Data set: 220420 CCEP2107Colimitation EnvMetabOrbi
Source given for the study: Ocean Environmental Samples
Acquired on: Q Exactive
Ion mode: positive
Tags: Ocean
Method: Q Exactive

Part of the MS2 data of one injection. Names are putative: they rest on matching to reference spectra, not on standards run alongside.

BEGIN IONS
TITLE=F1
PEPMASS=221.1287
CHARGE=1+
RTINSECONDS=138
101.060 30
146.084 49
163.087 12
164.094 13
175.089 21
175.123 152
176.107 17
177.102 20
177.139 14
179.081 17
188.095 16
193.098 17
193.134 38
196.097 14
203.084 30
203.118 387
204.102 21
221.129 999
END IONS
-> Main product ions: 203.118 C12H15N2O+, 193.134 C11H17N2O+, 175.123 C11H15N2+, 101.060 C5H9O2+. Composition C12H17N2O2+; not identified further.

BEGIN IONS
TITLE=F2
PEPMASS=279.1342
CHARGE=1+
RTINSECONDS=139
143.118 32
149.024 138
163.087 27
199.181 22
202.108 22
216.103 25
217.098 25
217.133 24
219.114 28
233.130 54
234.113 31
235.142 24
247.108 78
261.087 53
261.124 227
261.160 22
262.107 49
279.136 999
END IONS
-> Composition C14H19N2O4+; not identified further.

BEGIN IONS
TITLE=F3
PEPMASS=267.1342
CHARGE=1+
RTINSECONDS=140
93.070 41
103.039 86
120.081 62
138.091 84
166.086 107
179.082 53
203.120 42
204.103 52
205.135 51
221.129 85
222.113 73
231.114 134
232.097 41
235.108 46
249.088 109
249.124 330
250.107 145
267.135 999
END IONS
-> Composition C13H19N2O4+; not identified further.

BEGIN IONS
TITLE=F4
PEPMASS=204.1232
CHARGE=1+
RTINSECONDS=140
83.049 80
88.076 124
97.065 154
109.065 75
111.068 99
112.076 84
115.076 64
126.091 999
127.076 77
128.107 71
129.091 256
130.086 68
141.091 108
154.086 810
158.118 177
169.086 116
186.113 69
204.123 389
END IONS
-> Peaks explained: 158.118 C8H16NO2+, 154.086 C8H12NO2+, 129.091 C7H13O2+, 97.065 C6H9O+. Composition C9H18NO4+; not identified further.

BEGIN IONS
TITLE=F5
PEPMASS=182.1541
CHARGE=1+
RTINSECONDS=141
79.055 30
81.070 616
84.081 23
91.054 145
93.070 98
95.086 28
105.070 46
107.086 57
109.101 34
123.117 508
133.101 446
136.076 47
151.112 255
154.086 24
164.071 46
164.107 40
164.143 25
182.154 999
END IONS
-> Composition C11H20NO+; not identified further.

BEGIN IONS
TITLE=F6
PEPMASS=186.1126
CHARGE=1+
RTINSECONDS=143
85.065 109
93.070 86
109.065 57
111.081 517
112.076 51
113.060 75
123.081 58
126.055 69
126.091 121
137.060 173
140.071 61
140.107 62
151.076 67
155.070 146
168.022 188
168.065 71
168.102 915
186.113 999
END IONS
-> Composition C9H16NO3+; not identified further.

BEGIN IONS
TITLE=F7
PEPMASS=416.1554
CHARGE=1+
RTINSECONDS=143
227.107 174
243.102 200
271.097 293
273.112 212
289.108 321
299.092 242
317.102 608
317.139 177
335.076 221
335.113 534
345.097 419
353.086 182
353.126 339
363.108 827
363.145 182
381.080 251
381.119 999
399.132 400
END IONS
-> Likely formula C18H22O10 ([M+NH4]+, ion C18H26NO10+).

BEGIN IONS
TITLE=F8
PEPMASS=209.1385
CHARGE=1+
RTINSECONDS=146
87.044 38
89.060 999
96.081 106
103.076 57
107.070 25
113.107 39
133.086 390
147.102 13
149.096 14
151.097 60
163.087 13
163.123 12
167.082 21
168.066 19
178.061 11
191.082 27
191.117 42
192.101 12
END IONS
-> Likely formula C9H20O5 ([M+H]+, ion C9H21O5+). Likely class: Organooxygen compounds.
Structure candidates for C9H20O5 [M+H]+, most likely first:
0.16 2-[2-[2-(2-hydroxyethoxy)ethoxy]ethoxy]propan-1-ol, CC(CO)OCCOCCOCCO (in silico)
0.06 COCCOCCOCCOCCO
0.78 not listed

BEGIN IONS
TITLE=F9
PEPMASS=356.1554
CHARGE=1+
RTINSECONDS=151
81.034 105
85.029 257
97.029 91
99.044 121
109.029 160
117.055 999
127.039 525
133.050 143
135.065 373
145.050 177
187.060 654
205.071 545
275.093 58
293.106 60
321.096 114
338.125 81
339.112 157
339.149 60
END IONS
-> Likely formula C13H22O10 ([M+NH4]+, ion C13H26NO10+). Likely class: Glycerolipids.

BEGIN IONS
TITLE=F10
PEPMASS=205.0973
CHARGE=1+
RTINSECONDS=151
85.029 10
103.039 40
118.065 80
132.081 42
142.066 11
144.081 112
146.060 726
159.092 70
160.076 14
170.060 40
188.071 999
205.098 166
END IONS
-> [M+H]+, C11H12N2O2, NC(Cc1c[nH]c2ccccc12)C(=O)O, Tryptophan [level 2] Alternative with the same formula: O=C(O)CNCc1c[nH]c2ccccc12. Class: Indoles and derivatives.

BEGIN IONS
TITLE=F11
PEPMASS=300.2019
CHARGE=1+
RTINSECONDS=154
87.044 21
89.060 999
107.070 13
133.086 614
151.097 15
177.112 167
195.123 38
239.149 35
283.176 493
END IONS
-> [M+NH4]+ of C12H26O7: Hexaethylene glycol, OCCOCCOCCOCCOCCOCCO. Likely class: Organooxygen compounds.
Structure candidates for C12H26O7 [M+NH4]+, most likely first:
0.95 Hexaethylene glycol, OCCOCCOCCOCCOCCOCCO
0.05 not listed

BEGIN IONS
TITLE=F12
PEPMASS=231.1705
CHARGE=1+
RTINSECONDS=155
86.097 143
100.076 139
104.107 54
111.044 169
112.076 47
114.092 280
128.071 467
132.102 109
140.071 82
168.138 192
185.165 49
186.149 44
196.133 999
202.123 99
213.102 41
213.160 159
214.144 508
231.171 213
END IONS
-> Fragment formulas: 214.144 C11H20NO3+, 196.133 C11H18NO2+, 128.071 C6H10NO2+. Likely formula C11H22N2O3 ([M+H]+, ion C11H23N2O3+).

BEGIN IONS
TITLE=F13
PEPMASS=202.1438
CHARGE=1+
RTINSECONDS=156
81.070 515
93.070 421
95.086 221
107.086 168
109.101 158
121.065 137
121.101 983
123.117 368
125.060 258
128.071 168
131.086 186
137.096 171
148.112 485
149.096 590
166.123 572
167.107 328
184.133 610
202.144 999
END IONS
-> Composition C10H20NO3+; not identified further.

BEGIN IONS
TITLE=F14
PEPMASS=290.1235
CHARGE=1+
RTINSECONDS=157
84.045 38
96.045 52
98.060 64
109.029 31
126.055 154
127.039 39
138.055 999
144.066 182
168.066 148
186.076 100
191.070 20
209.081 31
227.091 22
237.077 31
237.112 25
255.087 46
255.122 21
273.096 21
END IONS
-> Composition C12H20NO7+; not identified further. Likely class: Organooxygen compounds.

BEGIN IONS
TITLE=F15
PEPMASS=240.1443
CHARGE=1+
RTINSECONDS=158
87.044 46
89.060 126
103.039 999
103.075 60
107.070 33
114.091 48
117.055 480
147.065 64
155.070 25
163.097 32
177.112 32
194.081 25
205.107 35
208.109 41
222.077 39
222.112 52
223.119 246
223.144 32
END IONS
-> Likely formula C9H18O6 ([M+NH4]+, ion C9H22NO6+). Likely class: Carboxylic acids and derivatives.
Structure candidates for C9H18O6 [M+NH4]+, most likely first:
0.08 methyl 2-[2-[2-(2-hydroxyethoxy)ethoxy]ethoxy]acetate, COC(=O)COCCOCCOCCO
0.03 COCCOC(=O)COCCOCCO (in silico)
0.89 not listed

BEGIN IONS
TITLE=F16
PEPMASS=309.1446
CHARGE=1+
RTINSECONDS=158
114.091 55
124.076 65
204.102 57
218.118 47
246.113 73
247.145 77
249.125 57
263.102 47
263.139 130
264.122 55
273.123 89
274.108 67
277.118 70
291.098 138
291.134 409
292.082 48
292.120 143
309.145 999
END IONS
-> Main product ions: 291.134 C15H19N2O4+, 273.123 C15H17N2O3+, 263.139 C14H19N2O3+. Composition C15H21N2O5+; not identified further.

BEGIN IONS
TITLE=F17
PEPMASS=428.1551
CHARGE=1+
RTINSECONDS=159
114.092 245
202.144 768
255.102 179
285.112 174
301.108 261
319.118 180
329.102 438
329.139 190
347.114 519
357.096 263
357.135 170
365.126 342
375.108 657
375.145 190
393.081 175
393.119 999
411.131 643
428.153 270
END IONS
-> Composition C19H26NO10+; not identified further.

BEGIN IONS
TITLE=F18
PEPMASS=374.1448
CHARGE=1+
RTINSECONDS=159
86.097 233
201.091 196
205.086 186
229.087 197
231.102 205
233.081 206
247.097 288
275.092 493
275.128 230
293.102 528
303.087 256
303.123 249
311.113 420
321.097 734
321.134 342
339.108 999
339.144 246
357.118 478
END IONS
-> Composition C16H24NO9+; not identified further.

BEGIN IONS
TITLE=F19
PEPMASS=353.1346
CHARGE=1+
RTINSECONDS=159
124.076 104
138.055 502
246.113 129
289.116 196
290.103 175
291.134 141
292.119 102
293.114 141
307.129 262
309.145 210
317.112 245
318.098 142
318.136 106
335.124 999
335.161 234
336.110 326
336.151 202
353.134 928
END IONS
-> Fragments: 335.124 C16H19N2O6+, 318.098 C16H16NO6+, 309.145 C15H21N2O5+, 307.129 C15H19N2O5+, 290.103 C15H16NO5+, 138.055 C7H8NO2+. Composition C16H21N2O7+; not identified further.

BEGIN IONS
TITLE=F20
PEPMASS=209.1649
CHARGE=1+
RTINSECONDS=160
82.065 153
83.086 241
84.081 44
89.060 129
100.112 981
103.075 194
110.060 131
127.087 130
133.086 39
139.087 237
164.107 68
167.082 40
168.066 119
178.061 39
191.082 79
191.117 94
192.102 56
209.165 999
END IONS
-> Peaks explained: 139.087 C7H11N2O+, 127.087 C6H11N2O+, 110.060 C6H8NO+, 100.112 C6H14N+, 83.086 C6H11+, 82.065 C5H8N+. Composition C12H21N2O+; not identified further.

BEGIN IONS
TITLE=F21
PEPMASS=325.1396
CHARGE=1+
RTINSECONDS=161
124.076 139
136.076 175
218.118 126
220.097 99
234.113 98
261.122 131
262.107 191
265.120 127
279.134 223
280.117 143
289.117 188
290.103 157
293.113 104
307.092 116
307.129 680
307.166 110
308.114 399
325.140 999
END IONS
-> Composition C15H21N2O6+; not identified further.

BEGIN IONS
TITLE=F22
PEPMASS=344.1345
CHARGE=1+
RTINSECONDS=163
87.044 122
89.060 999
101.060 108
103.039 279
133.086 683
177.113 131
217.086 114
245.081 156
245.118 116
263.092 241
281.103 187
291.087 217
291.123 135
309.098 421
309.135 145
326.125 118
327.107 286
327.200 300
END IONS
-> Likely formula C15H18O8 ([M+NH4]+, ion C15H22NO8+).

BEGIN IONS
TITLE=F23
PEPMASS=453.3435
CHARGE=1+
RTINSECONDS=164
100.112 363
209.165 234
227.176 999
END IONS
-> Composition C24H45N4O4+; not identified further.

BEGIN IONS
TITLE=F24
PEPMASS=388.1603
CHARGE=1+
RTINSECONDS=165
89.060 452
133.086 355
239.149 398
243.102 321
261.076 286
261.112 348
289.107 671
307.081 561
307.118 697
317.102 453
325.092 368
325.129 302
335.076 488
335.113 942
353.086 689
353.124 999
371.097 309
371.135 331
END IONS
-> Fragments: 353.124 C17H21O8+, 335.113 C17H19O7+, 317.102 C17H17O6+, 307.118 C16H19O6+, 307.081 C15H15O7+, 289.107 C16H17O5+. Likely formula C17H22O9 ([M+NH4]+, ion C17H26NO9+).

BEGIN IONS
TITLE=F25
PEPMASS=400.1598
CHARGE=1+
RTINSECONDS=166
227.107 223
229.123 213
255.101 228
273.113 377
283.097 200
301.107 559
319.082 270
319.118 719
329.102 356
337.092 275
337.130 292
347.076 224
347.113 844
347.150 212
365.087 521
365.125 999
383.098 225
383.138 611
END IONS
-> Main product ions: 365.125 C18H21O8+, 347.113 C18H19O7+. Likely formula C18H22O9 ([M+NH4]+, ion C18H26NO9+).

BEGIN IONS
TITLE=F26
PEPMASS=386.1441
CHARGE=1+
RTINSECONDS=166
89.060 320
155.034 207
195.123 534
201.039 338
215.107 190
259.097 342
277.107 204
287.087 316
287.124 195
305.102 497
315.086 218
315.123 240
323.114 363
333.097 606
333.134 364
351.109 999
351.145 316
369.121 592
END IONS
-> Peaks explained: 351.109 C17H19O8+, 333.097 C17H17O7+. Likely formula C17H20O9 ([M+NH4]+, ion C17H24NO9+).

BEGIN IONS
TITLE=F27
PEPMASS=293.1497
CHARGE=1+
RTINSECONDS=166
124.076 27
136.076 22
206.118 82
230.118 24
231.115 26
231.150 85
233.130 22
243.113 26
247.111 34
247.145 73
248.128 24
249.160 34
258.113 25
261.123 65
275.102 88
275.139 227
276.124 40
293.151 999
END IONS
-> Assigned ions: 275.139 C15H19N2O3+, 247.145 C14H19N2O2+, 231.150 C14H19N2O+, 206.118 C12H16NO2+. Composition C15H21N2O4+; not identified further.
Structure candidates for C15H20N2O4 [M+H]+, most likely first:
0.06 Epiderstatin, CC1CC(C)C(O)=NC1=CC(=O)CC1CC(=O)N=C(O)C1
0.05 Bripiodionen, CC(C)C1OC(=C2C(=O)C(CC(N)=O)N=C2O)C=CC1C
0.89 not listed

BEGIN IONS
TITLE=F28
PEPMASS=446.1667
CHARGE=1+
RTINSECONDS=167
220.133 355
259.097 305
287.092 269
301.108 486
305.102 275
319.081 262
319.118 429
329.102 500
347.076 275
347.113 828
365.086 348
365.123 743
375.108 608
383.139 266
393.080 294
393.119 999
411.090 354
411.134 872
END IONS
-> Fragment formulas: 393.119 C19H21O9+, 375.108 C19H19O8+, 365.123 C18H21O8+, 347.113 C18H19O7+. Composition C19H28NO11+; not identified further.

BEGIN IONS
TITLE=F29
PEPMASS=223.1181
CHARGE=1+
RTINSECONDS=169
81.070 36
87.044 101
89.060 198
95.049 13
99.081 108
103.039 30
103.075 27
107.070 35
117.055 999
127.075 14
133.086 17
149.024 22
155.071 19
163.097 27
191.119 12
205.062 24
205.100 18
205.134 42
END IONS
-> Peaks explained: 117.055 C5H9O3+, 89.060 C4H9O2+. Likely formula C9H18O6 ([M+H]+, ion C9H19O6+).
